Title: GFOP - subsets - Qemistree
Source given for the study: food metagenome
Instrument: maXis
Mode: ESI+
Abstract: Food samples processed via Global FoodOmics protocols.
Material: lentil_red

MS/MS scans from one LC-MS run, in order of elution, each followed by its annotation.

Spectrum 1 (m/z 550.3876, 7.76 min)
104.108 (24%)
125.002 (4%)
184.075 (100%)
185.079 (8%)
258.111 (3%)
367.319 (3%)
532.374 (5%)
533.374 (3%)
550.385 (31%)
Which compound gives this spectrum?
lysophosphatidylcholine; LPC 20:1; C28H56NO7P; [M+H]+.
Peak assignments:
- 550.385 C28H57NO7P+ (precursor)
- 184.075 C5H15NO4P+
- 104.108 C5H14NO+

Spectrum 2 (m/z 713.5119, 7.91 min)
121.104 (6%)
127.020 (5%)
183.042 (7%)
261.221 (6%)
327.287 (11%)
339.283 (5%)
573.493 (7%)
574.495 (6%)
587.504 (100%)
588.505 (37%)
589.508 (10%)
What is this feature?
Likely formula C40H73O8P ([M+H]+, ion C40H74O8P+). Class: Glycerophospholipids. (p = 0.97).
Peak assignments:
- 587.504 C38H67O4+
- 573.493 C37H65O4+
- 261.221 C18H29O+
- 183.042 C5H12O5P+
Chance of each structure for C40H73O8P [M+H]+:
- CCC=CCC=CCC=CCCCCCCCC(=O)OC(COC(=O)CCCCCCCCCCCCCCCC)COP(=O)(O)OCC (0.30)
- CCC=CCC=CCC=CCCCCCCCC(=O)OCC(COP(=O)(O)OCC)OC(=O)CCCCCCCCCCCCCCCC (in silico) (0.03)
- not listed (0.67)

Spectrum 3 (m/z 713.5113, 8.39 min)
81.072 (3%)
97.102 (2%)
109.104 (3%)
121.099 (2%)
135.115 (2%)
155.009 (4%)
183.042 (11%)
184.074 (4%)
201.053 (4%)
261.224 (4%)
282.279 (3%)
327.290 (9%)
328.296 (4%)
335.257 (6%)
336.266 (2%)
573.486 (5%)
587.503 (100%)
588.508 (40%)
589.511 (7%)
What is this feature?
Likely formula C40H73O8P ([M+H]+, ion C40H74O8P+). Class: Glycerophospholipids. (p = 0.97).
Peak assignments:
- 327.290 C20H39O3+
- 261.224 C18H29O+
- 183.042 C5H12O5P+
Chance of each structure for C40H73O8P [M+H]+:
- CCC=CCC=CCC=CCCCCCCCC(=O)OC(COC(=O)CCCCCCCCCCCCCCCC)COP(=O)(O)OCC (0.30)
- CCC=CCC=CCC=CCCCCCCCC(=O)OCC(COP(=O)(O)OCC)OC(=O)CCCCCCCCCCCCCCCC (in silico) (0.03)
- not listed (0.67)

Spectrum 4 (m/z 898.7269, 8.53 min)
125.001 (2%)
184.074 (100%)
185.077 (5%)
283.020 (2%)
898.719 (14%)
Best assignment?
Lipid: PC 44:2 (C52H100NO8P, [M+H]+). Only the total of carbons and double bonds is known.
Peak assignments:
- 184.074 C5H15NO4P+

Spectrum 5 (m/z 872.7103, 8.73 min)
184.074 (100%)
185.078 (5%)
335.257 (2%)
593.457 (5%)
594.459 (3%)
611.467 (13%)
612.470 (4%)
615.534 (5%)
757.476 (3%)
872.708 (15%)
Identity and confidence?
[M+H]+ of PC 42:1, C50H98NO8P (rule-based lipid annotation).
Peak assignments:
- 872.708 C50H99NO8P+ (precursor)
- 611.467 C32H68O8P+
- 593.457 C32H66O7P+
- 184.074 C5H15NO4P+

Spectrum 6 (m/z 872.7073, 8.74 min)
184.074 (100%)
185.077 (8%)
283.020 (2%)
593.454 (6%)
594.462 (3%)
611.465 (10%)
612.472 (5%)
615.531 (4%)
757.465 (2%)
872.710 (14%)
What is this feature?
Fragments are those of a phosphatidylcholine. Mass fits PC 42:1, C50H98NO8P, as [M+H]+.
Peak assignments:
- 872.710 C50H99NO8P+ (precursor)
- 611.465 C32H68O8P+
- 184.074 C5H15NO4P+

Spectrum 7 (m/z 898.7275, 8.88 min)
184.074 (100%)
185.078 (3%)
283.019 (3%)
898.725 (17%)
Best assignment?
[M+H]+ of PC 44:2, C52H100NO8P. (p = 0.91).
Peak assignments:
- 898.725 C52H101NO8P+ (precursor)
- 184.074 C5H15NO4P+

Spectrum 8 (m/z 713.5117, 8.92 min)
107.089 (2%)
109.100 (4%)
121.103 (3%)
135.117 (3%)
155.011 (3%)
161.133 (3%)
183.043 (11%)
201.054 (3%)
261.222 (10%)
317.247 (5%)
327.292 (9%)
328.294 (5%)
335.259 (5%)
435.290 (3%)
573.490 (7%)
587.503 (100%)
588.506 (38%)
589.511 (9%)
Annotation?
Likely formula C40H73O8P ([M+H]+, ion C40H74O8P+). Class: Glycerophospholipids. (p = 0.97).
Peak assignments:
- 587.503 C38H67O4+
- 573.490 C37H65O4+
- 335.259 C21H35O3+
- 327.292 C20H39O3+
- 261.222 C18H29O+
- 183.043 C5H12O5P+
Chance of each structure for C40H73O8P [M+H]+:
- CCC=CCC=CCC=CCCCCCCCC(=O)OC(COC(=O)CCCCCCCCCCCCCCCC)COP(=O)(O)OCC (0.30)
- CCC=CCC=CCC=CCCCCCCCC(=O)OCC(COP(=O)(O)OCC)OC(=O)CCCCCCCCCCCCCCCC (in silico) (0.03)
- not listed (0.67)

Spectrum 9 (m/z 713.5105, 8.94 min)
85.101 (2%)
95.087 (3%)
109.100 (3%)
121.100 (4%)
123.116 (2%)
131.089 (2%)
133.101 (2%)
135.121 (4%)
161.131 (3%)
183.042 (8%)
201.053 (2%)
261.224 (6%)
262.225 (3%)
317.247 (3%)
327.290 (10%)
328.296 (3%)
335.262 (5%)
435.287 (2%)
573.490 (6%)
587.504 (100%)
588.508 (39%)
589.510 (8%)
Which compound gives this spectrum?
Likely formula C40H73O8P ([M+H]+, ion C40H74O8P+). Class: Glycerophospholipids. (p = 0.97).
Peak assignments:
- 587.504 C38H67O4+
- 573.490 C37H65O4+
- 335.262 C21H35O3+
- 327.290 C20H39O3+
- 261.224 C18H29O+
- 183.042 C5H12O5P+
Chance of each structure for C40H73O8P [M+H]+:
- CCC=CCC=CCC=CCCCCCCCC(=O)OC(COC(=O)CCCCCCCCCCCCCCCC)COP(=O)(O)OCC (0.30)
- CCC=CCC=CCC=CCCCCCCCC(=O)OCC(COP(=O)(O)OCC)OC(=O)CCCCCCCCCCCCCCCC (in silico) (0.03)
- not listed (0.67)

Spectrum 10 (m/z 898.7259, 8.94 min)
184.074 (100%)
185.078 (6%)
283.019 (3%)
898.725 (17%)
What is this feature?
[M+H]+ of PC 44:2, C52H100NO8P (rule-based lipid annotation).
Peak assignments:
- 898.725 C52H101NO8P+ (precursor)
- 184.074 C5H15NO4P+

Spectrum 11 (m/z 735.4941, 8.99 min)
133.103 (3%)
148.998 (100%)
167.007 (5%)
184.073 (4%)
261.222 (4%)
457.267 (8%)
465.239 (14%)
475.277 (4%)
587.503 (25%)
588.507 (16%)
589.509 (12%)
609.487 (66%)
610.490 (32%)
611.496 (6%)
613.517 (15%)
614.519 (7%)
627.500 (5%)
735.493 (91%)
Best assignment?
Likely formula C40H73O8P ([M+Na]+, ion C40H73NaO8P+). Class: Glycerophospholipids. (p = 0.98).
Peak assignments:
- 735.493 C40H73NaO8P+ (precursor)
- 613.517 C38H70NaO4+
- 465.239 C23H39NaO6P+
- 148.998 C2H7NaO4P+
Chance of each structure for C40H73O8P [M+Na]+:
- CCC=CCC=CCC=CCCCCCCCC(=O)OC(COC(=O)CCCCCCCCCCCCCCCC)COP(=O)(O)OCC (0.30)
- CCC=CCC=CCC=CCCCCCCCCCC(=O)OC(COC(=O)CCCCCCCCCCCCCC)COP(=O)(O)OCC (0.04)
- CCC=CCC=CCC=CCCCCCCCC(=O)OCC(COP(=O)(O)OCC)OC(=O)CCCCCCCCCCCCCCCC (in silico) (0.03)
- not listed (0.63)

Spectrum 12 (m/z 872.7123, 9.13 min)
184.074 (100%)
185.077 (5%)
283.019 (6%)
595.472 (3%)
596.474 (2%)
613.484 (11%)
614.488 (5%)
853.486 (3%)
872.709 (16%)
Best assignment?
Fragments are those of a phosphatidylcholine. Mass fits PC 42:1, C50H98NO8P, as [M+H]+. Sum composition; the individual chains are not resolved.
Peak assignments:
- 872.709 C50H99NO8P+ (precursor)
- 613.484 C32H70O8P+
- 184.074 C5H15NO4P+

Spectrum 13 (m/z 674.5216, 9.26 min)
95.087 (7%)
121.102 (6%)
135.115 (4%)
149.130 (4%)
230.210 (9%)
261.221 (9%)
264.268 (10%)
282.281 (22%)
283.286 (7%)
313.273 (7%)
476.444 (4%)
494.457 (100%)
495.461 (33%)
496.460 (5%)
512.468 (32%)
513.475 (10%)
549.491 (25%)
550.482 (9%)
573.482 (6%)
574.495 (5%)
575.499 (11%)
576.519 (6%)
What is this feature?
Likely formula C37H71NO9 ([M+H]+, ion C37H72NO9+). Class: Sphingolipids. (p = 0.95).
Peak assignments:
- 549.491 C35H65O4+
- 512.468 C31H62NO4+
- 494.457 C31H60NO3+
- 282.281 C18H36NO+
- 261.221 C18H29O+
- 121.102 C9H13+
- 95.087 C7H11+

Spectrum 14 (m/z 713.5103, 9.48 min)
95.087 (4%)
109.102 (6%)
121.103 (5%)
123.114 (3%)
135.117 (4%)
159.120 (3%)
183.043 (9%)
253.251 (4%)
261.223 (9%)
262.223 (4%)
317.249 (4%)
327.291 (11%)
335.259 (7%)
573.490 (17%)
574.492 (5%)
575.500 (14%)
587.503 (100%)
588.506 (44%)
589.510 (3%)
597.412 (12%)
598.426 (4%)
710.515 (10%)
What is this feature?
Likely formula C40H73O8P ([M+H]+, ion C40H74O8P+). Class: Glycerophospholipids. (p = 0.96).
Peak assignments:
- 597.412 C37H58O4P+
- 587.503 C38H67O4+
- 573.490 C37H65O4+
- 335.259 C21H35O3+
- 327.291 C20H39O3+
- 317.249 C21H33O2+
- 261.223 C18H29O+
- 183.043 C5H12O5P+
- 135.117 C10H15+
- 121.103 C9H13+
- 109.102 C8H13+
- 95.087 C7H11+
Chance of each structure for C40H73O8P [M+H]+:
- CCC=CCC=CCC=CCCCCCCCC(=O)OC(COC(=O)CCCCCCCCCCCCCCCC)COP(=O)(O)OCC (0.30)
- CCC=CCC=CCC=CCCCCCCCC(=O)OCC(COP(=O)(O)OCC)OC(=O)CCCCCCCCCCCCCCCC (in silico) (0.03)
- not listed (0.67)

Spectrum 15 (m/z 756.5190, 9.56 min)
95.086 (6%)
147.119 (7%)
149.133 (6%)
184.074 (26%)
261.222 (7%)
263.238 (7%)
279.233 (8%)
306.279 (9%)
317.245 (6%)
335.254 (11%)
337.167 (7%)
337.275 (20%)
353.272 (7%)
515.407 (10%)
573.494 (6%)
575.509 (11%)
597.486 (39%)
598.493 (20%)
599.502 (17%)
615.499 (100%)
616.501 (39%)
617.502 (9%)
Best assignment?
Composition C41H75NO9P+; not identified further. Class: Glycerophospholipids. (p = 1.00).
Peak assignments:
- 615.499 C39H67O5+
- 575.509 C37H67O4+
- 353.272 C21H37O4+
- 337.275 C21H37O3+
- 337.167 C18H25O6+
- 306.279 C20H36NO+
- 279.233 C18H31O2+
- 263.238 C18H31O+
- 261.222 C18H29O+
- 184.074 C5H15NO4P+
- 149.133 C11H17+
- 147.119 C11H15+
- 95.086 C7H11+

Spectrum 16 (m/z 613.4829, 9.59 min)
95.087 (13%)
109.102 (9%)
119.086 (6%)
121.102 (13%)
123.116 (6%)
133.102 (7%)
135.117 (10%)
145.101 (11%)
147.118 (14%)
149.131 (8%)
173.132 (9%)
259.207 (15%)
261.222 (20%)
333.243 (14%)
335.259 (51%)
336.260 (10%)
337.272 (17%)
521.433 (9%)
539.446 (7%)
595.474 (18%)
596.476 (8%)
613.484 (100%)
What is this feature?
Likely formula C39H64O5 ([M+H]+, ion C39H65O5+). Class: Glycerolipids. (p = 0.94).
Peak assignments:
- 613.484 C39H65O5+ (precursor)
- 595.474 C39H63O4+
- 539.446 C36H59O3+
- 335.259 C21H35O3+
- 333.243 C21H33O3+
- 261.222 C18H29O+
- 259.207 C18H27O+
- 147.118 C11H15+
- 135.117 C10H15+
- 133.102 C10H13+
- 121.102 C9H13+
- 119.086 C9H11+
- 109.102 C8H13+
- 95.087 C7H11+

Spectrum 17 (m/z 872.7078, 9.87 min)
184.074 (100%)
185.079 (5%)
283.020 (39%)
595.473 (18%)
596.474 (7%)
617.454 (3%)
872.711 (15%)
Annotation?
Fragments are those of a phosphatidylcholine. Mass fits PC 42:1, C50H98NO8P, as [M+H]+.
Peak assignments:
- 872.711 C50H99NO8P+ (precursor)
- 595.473 C32H68O7P+
- 184.074 C5H15NO4P+

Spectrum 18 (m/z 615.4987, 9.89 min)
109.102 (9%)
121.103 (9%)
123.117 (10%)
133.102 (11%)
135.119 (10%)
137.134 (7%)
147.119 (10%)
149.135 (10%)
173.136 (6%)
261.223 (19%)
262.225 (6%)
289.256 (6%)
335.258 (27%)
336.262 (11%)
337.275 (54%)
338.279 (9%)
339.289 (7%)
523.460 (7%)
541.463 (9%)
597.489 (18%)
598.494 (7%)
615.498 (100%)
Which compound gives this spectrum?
Ion formula probably C39H67O5+.
Peak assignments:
- 615.498 C39H67O5+ (precursor)
- 597.489 C39H65O4+
- 541.463 C36H61O3+
- 337.275 C21H37O3+
- 335.258 C21H35O3+
- 289.256 C20H33O+
- 261.223 C18H29O+
- 149.135 C11H17+
- 137.134 C10H17+
- 133.102 C10H13+
- 123.117 C9H15+
- 109.102 C8H13+

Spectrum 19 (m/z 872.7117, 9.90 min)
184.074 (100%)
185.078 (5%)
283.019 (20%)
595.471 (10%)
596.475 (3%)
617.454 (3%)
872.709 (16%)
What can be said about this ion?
Lipid: PC 42:1 (C50H98NO8P, [M+H]+).
Peak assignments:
- 872.709 C50H99NO8P+ (precursor)
- 595.471 C32H68O7P+
- 184.074 C5H15NO4P+

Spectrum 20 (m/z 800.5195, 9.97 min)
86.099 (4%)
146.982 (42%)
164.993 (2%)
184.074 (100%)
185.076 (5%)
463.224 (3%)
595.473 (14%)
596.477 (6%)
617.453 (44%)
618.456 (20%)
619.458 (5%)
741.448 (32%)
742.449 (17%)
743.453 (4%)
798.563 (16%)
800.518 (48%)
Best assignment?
Composition C44H76NNaO8P+; not identified further. Class: Glycerophospholipids. (p = 0.98).
Peak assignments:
- 800.518 C44H76NNaO8P+ (precursor)
- 742.449 C40H66NNaO8P+
- 741.448 C41H67NaO8P+
- 146.982 C2H5NaO4P+

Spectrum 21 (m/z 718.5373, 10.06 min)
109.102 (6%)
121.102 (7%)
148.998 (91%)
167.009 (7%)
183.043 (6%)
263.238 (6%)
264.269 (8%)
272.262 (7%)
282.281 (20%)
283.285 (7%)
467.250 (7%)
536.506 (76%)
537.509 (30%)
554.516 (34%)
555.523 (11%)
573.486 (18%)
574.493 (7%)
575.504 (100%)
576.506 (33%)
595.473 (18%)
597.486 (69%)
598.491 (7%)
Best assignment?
Composition C39H77NO8P+; not identified further. Class: Glycerophospholipids. (p = 0.93).
Peak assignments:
- 597.486 C32H70O7P+
- 595.473 C32H68O7P+
- 575.504 C37H67O4+
- 554.516 C34H68NO4+
- 536.506 C34H66NO3+
- 282.281 C18H36NO+
- 272.262 C16H34NO2+
- 264.269 C18H34N+
- 263.238 C18H31O+
- 183.043 C5H12O5P+
- 121.102 C9H13+
- 109.102 C8H13+

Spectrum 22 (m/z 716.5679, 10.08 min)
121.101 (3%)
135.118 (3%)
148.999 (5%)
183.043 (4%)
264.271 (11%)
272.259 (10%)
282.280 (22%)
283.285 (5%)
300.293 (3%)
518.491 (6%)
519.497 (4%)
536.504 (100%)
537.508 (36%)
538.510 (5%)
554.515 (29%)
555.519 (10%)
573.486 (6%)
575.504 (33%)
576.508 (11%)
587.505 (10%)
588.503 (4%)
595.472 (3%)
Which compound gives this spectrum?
Likely formula C40H77NO9 ([M+H]+, ion C40H78NO9+). Class: Sphingolipids. (p = 0.96).
Peak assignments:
- 588.503 C37H66NO4+
- 587.505 C38H67O4+
- 575.504 C37H67O4+
- 554.515 C34H68NO4+
- 536.504 C34H66NO3+
- 282.280 C18H36NO+
- 272.259 C16H34NO2+
- 264.271 C18H34N+

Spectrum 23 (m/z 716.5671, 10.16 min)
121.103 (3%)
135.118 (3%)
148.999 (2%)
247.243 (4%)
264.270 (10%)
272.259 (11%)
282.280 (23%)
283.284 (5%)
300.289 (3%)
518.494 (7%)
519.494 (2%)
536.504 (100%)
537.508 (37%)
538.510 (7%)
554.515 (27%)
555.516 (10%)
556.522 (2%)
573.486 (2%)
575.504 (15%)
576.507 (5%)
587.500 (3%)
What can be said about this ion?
Likely formula C40H77NO9 ([M+H]+, ion C40H78NO9+). Class: Sphingolipids. (p = 0.98).
Peak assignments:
- 575.504 C37H67O4+
- 554.515 C34H68NO4+
- 536.504 C34H66NO3+
- 518.494 C34H64NO2+
- 282.280 C18H36NO+
- 272.259 C16H34NO2+
- 264.270 C18H34N+
- 247.243 C18H31+

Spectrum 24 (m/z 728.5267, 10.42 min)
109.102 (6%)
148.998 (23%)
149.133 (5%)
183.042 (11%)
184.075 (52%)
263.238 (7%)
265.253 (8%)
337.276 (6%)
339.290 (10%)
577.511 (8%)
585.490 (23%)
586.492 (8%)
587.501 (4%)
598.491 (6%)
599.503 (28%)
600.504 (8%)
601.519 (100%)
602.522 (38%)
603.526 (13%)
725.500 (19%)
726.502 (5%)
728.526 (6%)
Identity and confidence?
Fragments are those of a phosphatidylcholine. Mass fits PC 32:3, C40H74NO8P, as [M+H]+.
Peak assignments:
- 728.526 C40H75NO8P+ (precursor)
- 601.519 C39H69O4+
- 585.490 C38H65O4+
- 339.290 C21H39O3+
- 337.276 C21H37O3+
- 265.253 C18H33O+
- 263.238 C18H31O+
- 184.075 C5H15NO4P+
- 183.042 C5H12O5P+
- 149.133 C11H17+
- 109.102 C8H13+

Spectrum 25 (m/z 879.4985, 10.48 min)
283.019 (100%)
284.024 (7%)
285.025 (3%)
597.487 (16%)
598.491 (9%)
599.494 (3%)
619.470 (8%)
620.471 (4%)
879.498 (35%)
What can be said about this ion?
[M+Na]+ of PI 36:5, C45H77O13P. (p = 0.96).
Peak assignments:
- 879.498 C45H77NaO13P+ (precursor)
- 283.019 C6H13NaO9P+
